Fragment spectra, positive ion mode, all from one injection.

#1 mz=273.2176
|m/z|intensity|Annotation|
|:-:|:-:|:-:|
|69.0722|19||
|86.0976|100|C5H12N+|
|160.1329|39|C8H18NO2+|
|199.1779|4||
|273.2140|5||
Result: Likely formula C14H28N2O3 ([M+H]+, ion C14H29N2O3+). (p = 0.99). Elutes at 15.2 min.

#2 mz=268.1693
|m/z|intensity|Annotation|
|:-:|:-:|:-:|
|128.0651|7||
|154.0662|24|C11H8N+|
|155.0751|10||
|156.0815|8|C11H10N+|
|170.0867|10||
|170.1001|12||
|180.0829|6||
|198.0911|100|C13H12NO+ (loss of C5H10)|
|268.1690|96|precursor|
Result: Composition C18H22NO+; not identified further. (p = 0.94). Elutes at 15.3 min.

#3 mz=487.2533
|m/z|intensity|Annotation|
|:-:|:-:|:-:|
|70.0679|19||
|86.0994|8||
|116.0692|45||
|120.0814|100|C8H10N+|
|197.1243|6|C5H17N4O4+|
|197.1329|18|C15H17+|
|217.1293|4|C8H17N4O3+|
|225.1183|5|C6H17N4O5+|
|225.1268|5|C16H17O+|
|245.1684|5||
|263.1351|45|C9H19N4O5+|
|265.1444|5||
|344.1970|5|C19H26N3O3+|
|372.1962|8||
|469.1798|5||
|470.2258|5|C25H32N3O6+ (loss of NH3)|
Result: Likely formula C25H34N4O6 ([M+H]+, ion C25H35N4O6+). Likely class: Polypeptides. (p = 0.95). Elutes at 15.6 min.
Candidates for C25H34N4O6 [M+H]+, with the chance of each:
  CCC(C)C(NC(=O)C1CCC(=O)N1)C(=O)NC(Cc1ccccc1)C(=O)N1CCCC1C(=O)O (in silico) 0.14
  CC(C)CC(NC(=O)C1CCC(=O)N1)C(=O)NC(Cc1ccccc1)C(=O)N1CCCC1C(=O)O (in silico) 0.03
  none of these 0.83

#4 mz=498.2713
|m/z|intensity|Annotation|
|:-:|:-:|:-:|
|86.0970|25|C5H12N+|
|112.0765|10|C6H10NO+|
|116.0654|8||
|118.0626|8||
|129.0687|6||
|130.0667|42||
|143.0836|15||
|156.0826|44||
|158.0955|81|C11H12N+|
|167.0669|13|C4H11N2O5+|
|168.0781|35||
|168.0946|9||
|185.1081|48|C12H13N2+|
|195.0737|14|C4H11N4O5+|
|212.0974|14||
|224.1191|11|C14H14N3+|
|237.0758|8||
|240.0884|8||
|242.1224|11||
|250.1098|8|C14H12N5+|
|253.1080|17||
|270.1233|100|C15H16N3O2+|
|355.2129|16|C20H27N4O2+|
|375.0538|9||
|383.2061|79|C21H27N4O3+|
|383.2206|35||
|452.1561|10||
|480.2523|27||
|498.2645|41||
Result: Likely formula C26H35N5O5 ([M+H]+, ion C26H36N5O5+). (p = 0.92). Elutes at 15.6 min.

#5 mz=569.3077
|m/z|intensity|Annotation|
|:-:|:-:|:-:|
|86.0983|9||
|116.0694|3||
|156.0824|9||
|158.0961|17|C11H12N+|
|167.0425|8||
|168.0792|11|C9H12O3+•|
|170.0586|4||
|185.0972|4|C13H13O+|
|185.1075|18|C12H13N2+|
|196.0738|8||
|213.1001|3||
|229.1464|6||
|230.1237|4|C8H16N5O3+|
|251.1137|4|C11H15N4O3+|
|269.1554|9||
|280.1312|17||
|297.1378|11|C21H17N2+|
|324.1241|9|C19H18NO4+|
|341.1623|54|C18H21N4O3+|
|383.1208|6|C18H17N5O5+•|
|395.2073|4|C22H27N4O3+|
|422.0370|5||
|437.2049|3|C25H29N2O5+|
|454.2425|38|C24H32N5O4+|
|454.2602|22||
|508.1894|7||
|533.2145|10||
|551.1826|5||
|551.2373|3||
|569.3064|100|precursor|
Result: Likely formula C29H40N6O6 ([M+H]+, ion C29H41N6O6+). (p = 0.93). Elutes at 15.8 min.

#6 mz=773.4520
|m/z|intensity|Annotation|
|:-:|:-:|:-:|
|70.0668|1||
|157.0966|1|C7H13N2O2+|
|183.1489|10|C10H19N2O+|
|186.0858|1||
|211.1425|8||
|214.1143|1||
|257.1610|2|C11H21N4O3+|
|271.1779|2||
|279.1697|1||
|282.1825|1|C14H24N3O3+|
|283.1361|1|C7H19N6O6+|
|285.1551|4||
|297.1911|1||
|299.1666|3||
|310.2073|3||
|325.1922|2||
|353.2181|2||
|367.2342|2||
|368.2237|2||
|370.2422|3||
|396.2326|4||
|398.2354|4||
|424.2516|2||
|467.2917|9||
|495.2857|17||
|563.2948|1||
|563.3237|2||
|580.3762|3||
|580.3977|1||
|608.3721|19||
|755.2870|1||
|770.9749|2||
|773.4526|100|precursor|
Result: Likely formula C38H60N8O9 ([M+H]+, ion C38H61N8O9+). (p = 0.94). Elutes at 15.9 min.

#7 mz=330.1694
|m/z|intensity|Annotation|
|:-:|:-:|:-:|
|155.0701|4|C8H11O3+|
|198.0905|67|C13H12NO+|
|312.1601|100|C19H22NO3+ (loss of H2O)|
|330.1702|25|precursor|
Result: Likely formula C19H23NO4 ([M+H]+, ion C19H24NO4+). (p = 0.92). Elutes at 16.1 min.

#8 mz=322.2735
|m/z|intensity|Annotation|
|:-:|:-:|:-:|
|134.0943|6||
|146.0963|12|C10H12N+|
|160.1094|8||
|161.1191|12|C11H15N+•|
|174.1275|12|C12H16N+|
|192.1390|4|C12H18NO+|
|202.1588|4||
|286.2517|32|C20H32N+ (loss of 2 H2O)|
|304.2632|100|C20H34NO+ (loss of H2O)|
|322.2758|21|precursor|
Result: Likely formula C20H35NO2 ([M+H]+, ion C20H36NO2+). (p = 0.98). Elutes at 16.2 min.

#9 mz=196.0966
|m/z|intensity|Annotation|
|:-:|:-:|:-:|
|55.0574|17||
|68.0521|17||
|80.0509|22||
|94.0297|5|C5H4NO+|
|94.0665|6||
|96.0455|7|C5H6NO+|
|106.0658|11|C7H8N+ (loss of C3H6O3)|
|107.0734|10|C7H9N+•|
|108.0459|5||
|117.0574|52|C8H7N+•|
|122.0968|35|C8H12N+ (loss of C2H2O3)|
|130.0654|10|C9H8N+ (loss of CH6O3)|
|131.0730|9||
|132.0811|100|C9H10N+ (loss of CH2O2 + H2O)|
|150.0915|34|C9H12NO+ (loss of CH2O2)|
|168.1017|8|C9H14NO2+ (loss of CO)|
Result: Likely formula C10H13NO3 ([M+H]+, ion C10H14NO3+). (p = 0.98). Elutes at 16.3 min.

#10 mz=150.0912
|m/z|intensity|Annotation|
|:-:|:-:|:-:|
|50.0212|4||
|51.0274|4||
|53.0446|8||
|55.0565|10||
|60.9882|5||
|62.9872|6||
|65.0382|6|C5H5+ (loss of C4H7NO)|
|66.0463|6||
|68.0522|17||
|77.0429|16||
|79.0570|5||
|80.0534|22||
|89.0395|14|C7H5+ (loss of C2H7NO)|
|90.0497|15||
|92.0534|10||
|94.0715|5||
|96.0487|12||
|105.0709|8|C8H9+ (loss of CH3NO)|
|106.0668|29||
|107.0742|17||
|117.0569|100|C8H7N+•|
|120.0828|8||
|122.0580|8||
|122.0954|6|C8H12N+ (loss of CO)|
|122.1029|5||
|130.0648|28||
|131.0732|25|C9H9N+•|
|132.0801|95|C9H10N+ (loss of H2O)|
|150.0908|22|precursor|
Result: Composition C9H12NO+; not identified further. Possibly formed in the source. (p = 0.90). Elutes at 16.3 min.

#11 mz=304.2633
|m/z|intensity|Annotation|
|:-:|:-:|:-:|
|130.0641|1|C9H8N+|
|131.0723|3|C9H9N+•|
|144.0788|2||
|145.0892|3|C10H11N+•|
|146.0967|19|C10H12N+|
|158.0977|1||
|160.1111|13|C11H14N+|
|161.1197|9|C11H15N+•|
|174.1286|3|C12H16N+|
|188.1461|1||
|202.1574|2||
|230.1963|1||
|270.2238|2||
|286.2515|8|C20H32N+ (loss of H2O)|
|288.2433|1||
|289.2466|1||
|304.2626|100|precursor|
Result: Likely formula C20H33NO ([M+H]+, ion C20H34NO+). (p = 0.88). Elutes at 16.7 min.

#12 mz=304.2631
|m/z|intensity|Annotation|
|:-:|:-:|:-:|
|130.0683|2||
|131.0744|3||
|144.0819|1|C10H10N+|
|145.0900|3||
|146.0963|24|C10H12N+|
|158.0926|1||
|159.1062|1||
|160.1117|14|C11H14N+|
|161.1207|10|C11H15N+•|
|174.1279|5|C12H16N+|
|202.1593|2|C14H20N+|
|270.2198|2||
|286.2512|7|C20H32N+ (loss of H2O)|
|304.2634|100|precursor|
Result: Likely formula C20H33NO ([M+H]+, ion C20H34NO+). (p = 0.88). Elutes at 16.8 min.

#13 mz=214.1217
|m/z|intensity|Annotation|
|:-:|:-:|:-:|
|115.0528|6||
|128.0548|7||
|153.0639|5||
|167.0734|14|C12H9N+•|
|168.0813|22|C12H10N+ (loss of C2H6O)|
|196.1117|100|C14H14N+ (loss of H2O)|
|214.1215|15|precursor|
Result: Likely formula C14H15NO ([M+H]+, ion C14H16NO+). Likely class: Pyridines and derivatives. (p = 0.95). Elutes at 17.0 min.

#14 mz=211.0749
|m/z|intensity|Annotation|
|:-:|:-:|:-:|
|51.0266|8||
|53.0425|12||
|70.0628|7||
|77.0374|28||
|81.0331|34|C5H5O+|
|89.0369|6||
|98.0568|5||
|103.0571|8||
|115.0538|24|C9H7+ (loss of C5H4O2)|
|126.0493|12||
|127.0536|43|C10H7+ (loss of C4H4O2)|
|128.0622|49|C10H8+•|
|129.0679|25||
|131.0484|9|C9H7O+ (loss of C5H4O)|
|139.0517|20||
|140.0576|8||
|151.0523|7||
|151.0860|7||
|152.0589|51||
|153.0699|100|C12H9+ (loss of C2H2O2)|
|154.0777|32|C12H10+•|
|155.0825|30||
|163.0562|9||
|164.0681|21||
|165.0696|54|C13H9+ (loss of CH2O2)|
|168.0574|7||
|181.0563|17||
|183.0790|79||
Result: Composition C14H11O2+; not identified further. This ion alone may not settle the call. (p = 0.98). Elutes at 17.1 min.

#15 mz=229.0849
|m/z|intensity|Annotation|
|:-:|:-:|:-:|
|51.0262|7||
|53.0426|9||
|77.0388|14|C6H5+|
|81.0353|40||
|91.0528|5||
|103.0535|10|C8H7+|
|115.0545|30|C9H7+|
|126.0447|5||
|127.0558|20||
|128.0607|33||
|129.0621|6||
|129.0715|16||
|131.0501|7|C9H7O+ (loss of C5H6O2)|
|139.0516|7||
|140.0608|4||
|141.0698|12|C11H9+ (loss of C3H4O3)|
|151.0540|6|C12H7+ (loss of C2H6O3)|
|152.0618|41|C12H8+•|
|153.0683|62||
|154.0801|18||
|155.0854|36|C12H11+ (loss of C2H2O3)|
|164.0570|6||
|165.0701|46|C13H9+ (loss of CH2O2 + H2O)|
|166.0769|6||
|168.0538|7||
|181.0667|5||
|183.0793|100|C13H11O+ (loss of CH2O2)|
|211.0656|5||
|211.0762|4|C14H11O2+ (loss of H2O)|
|213.1004|9||
Result: Likely formula C14H12O3 ([M+H]+, ion C14H13O3+). (p = 0.98). Elutes at 17.1 min.

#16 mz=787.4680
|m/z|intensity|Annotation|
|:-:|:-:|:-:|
|70.0687|1||
|86.0998|1||
|171.1164|1|C13H15+|
|183.1501|9|C10H19N2O+|
|186.0876|1|C7H12N3O3+|
|211.1439|7|C11H19N2O2+|
|228.1315|2|C5H18N5O5+|
|228.1626|1||
|268.1652|1|C13H22N3O3+|
|271.1752|3||
|279.1693|1||
|283.1380|1||
|297.1943|1||
|299.1712|7||
|324.2263|3||
|325.1912|2|C20H25N2O2+|
|367.2379|1||
|368.2174|1||
|368.2402|1||
|381.2590|1||
|384.2577|3||
|396.2245|3||
|410.2701|2||
|412.2649|3||
|438.2758|2|C26H36N3O3+|
|464.2684|2|C26H34N5O3+|
|480.3263|1||
|481.3107|6||
|509.3061|12||
|577.3334|4||
|594.3976|4||
|622.3894|12||
|622.4268|1||
|769.4531|2||
|784.9558|1||
|787.4706|100|precursor|
Result: Likely formula C39H62N8O9 ([M+H]+, ion C39H63N8O9+). (p = 0.95). Elutes at 17.3 min.

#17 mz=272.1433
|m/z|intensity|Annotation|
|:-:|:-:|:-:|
|139.0541|3|C11H7+|
|151.0543|2|C12H7+|
|152.0622|2||
|164.0467|1||
|165.0568|3||
|166.0644|4|C12H8N+|
|167.0713|5||
|178.0647|3|C13H8N+ (loss of C7H10)|
|180.0801|1|C13H10N+ (loss of C7H8)|
|202.0782|5|C16H10+•|
|203.0939|1||
|215.0847|4|C17H11+ (loss of C3H7N)|
|228.0874|2||
|229.0906|2||
|230.0948|3||
|240.0841|1||
|241.0867|4||
|242.0939|5||
|243.1050|30|C18H13N+•|
|244.1123|11|C18H14N+ (loss of C2H4)|
|254.0993|3||
|256.1115|32|C19H14N+ (loss of CH4)|
|270.1273|4||
|272.1432|100|precursor|
Result: Likely formula C20H17N ([M+H]+, ion C20H18N+). (p = 0.91). Elutes at 17.5 min.

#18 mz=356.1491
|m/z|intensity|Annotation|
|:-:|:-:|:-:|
|91.0544|18|C7H7+|
|119.0480|20||
|151.0754|100|C9H11O2+|
|225.0229|4||
|310.1525|10||
|356.1544|10||
Result: Composition C20H22NO5+; not identified further. (p = 0.92). Elutes at 17.5 min.

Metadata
Source given for the study: vinegar
Acquired on: Agilent 5977B,  TripleTOF5600
Material: commercial vinegar
Data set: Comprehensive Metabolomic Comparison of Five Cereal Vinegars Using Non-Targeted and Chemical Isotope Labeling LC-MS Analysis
